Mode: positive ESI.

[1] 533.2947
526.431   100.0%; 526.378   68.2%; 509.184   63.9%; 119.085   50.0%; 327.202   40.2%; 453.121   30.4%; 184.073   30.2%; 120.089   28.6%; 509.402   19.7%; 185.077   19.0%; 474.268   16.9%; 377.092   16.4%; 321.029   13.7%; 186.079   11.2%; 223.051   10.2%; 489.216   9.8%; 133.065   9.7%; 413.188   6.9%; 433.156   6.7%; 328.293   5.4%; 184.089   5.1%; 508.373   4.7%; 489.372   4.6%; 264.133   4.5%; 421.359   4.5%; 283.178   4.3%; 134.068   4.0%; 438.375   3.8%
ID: No annotation. Retention time: 2.2 min.

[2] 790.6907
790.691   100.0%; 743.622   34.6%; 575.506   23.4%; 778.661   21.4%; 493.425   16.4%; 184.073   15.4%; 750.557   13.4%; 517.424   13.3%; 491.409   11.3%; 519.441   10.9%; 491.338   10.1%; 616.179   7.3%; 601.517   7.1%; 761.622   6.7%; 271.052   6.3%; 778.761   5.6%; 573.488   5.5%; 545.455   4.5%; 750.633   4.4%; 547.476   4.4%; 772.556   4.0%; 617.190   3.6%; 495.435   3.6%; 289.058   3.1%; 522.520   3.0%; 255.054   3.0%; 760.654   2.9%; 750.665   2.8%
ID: [M+NH4]+ of TG 46:3, C49H88O6 (rule-based lipid annotation). Retention time: 9.7 min.
Peaks:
- 491.409 = C31H55O4+
- 493.425 = C31H57O4+
- 517.424 = C33H57O4+
- 519.441 = C33H59O4+
- 545.455 = C35H61O4+
- 547.476 = C35H63O4+
- 573.488 = C37H65O4+
- 575.506 = C37H67O4+
- 601.517 = C39H69O4+
- 750.665 = C46H88NO6+ (C3H4 lost)
- 790.691 = C49H92NO6+ (precursor)

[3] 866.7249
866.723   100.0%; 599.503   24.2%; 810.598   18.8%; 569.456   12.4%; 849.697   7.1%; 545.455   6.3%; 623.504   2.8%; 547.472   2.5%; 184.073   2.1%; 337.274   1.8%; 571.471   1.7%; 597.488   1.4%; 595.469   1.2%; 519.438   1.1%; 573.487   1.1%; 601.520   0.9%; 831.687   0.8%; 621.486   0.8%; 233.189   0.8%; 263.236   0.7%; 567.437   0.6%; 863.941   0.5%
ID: triacylglycerol; TG 52:7; C55H92O6; [M+NH4]+. Retention time: 9.7 min.
Peaks:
- 337.274 = C21H37O3+
- 519.438 = C33H59O4+
- 545.455 = C35H61O4+
- 547.472 = C35H63O4+
- 569.456 = C37H61O4+
- 571.471 = C37H63O4+
- 573.487 = C37H65O4+
- 595.469 = C39H63O4+
- 597.488 = C39H65O4+
- 599.503 = C39H67O4+
- 623.504 = C41H67O4+
- 849.697 = C55H93O6+ (NH3 lost)
- 866.723 = C55H96NO6+ (precursor)

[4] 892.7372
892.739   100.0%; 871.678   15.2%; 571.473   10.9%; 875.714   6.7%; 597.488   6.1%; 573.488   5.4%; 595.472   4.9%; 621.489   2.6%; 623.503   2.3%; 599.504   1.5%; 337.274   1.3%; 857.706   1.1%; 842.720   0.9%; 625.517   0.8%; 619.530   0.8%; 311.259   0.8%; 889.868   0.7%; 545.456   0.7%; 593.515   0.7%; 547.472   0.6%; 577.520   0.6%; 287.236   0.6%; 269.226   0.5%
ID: Level 3: TG 54:8 | C57H94O6 | [M+NH4]+. Retention time: 9.8 min.
Peaks:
- 311.259 = C19H35O3+
- 337.274 = C21H37O3+
- 545.456 = C35H61O4+
- 571.473 = C37H63O4+
- 573.488 = C37H65O4+
- 593.515 = C37H69O5+
- 595.472 = C39H63O4+
- 597.488 = C39H65O4+
- 599.504 = C39H67O4+
- 619.530 = C39H71O5+
- 621.489 = C41H65O4+
- 623.503 = C41H67O4+
- 625.517 = C41H69O4+
- 842.720 = C53H96NO6+ (C4H2 lost)
- 857.706 = C57H93O5+ (H2O + NH3 lost)
- 875.714 = C57H95O6+ (NH3 lost)
- 892.739 = C57H98NO6+ (precursor)

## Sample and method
Sample origin: Mus musculus
Study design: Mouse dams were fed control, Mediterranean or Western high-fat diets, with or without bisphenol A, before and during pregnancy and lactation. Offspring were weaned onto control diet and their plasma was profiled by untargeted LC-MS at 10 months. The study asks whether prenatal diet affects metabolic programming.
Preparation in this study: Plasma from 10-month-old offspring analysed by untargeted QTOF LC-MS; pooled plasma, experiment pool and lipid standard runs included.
Time: 10 months
Treatment: maternal Western diet plus BPA
Material: plasma
Dataset: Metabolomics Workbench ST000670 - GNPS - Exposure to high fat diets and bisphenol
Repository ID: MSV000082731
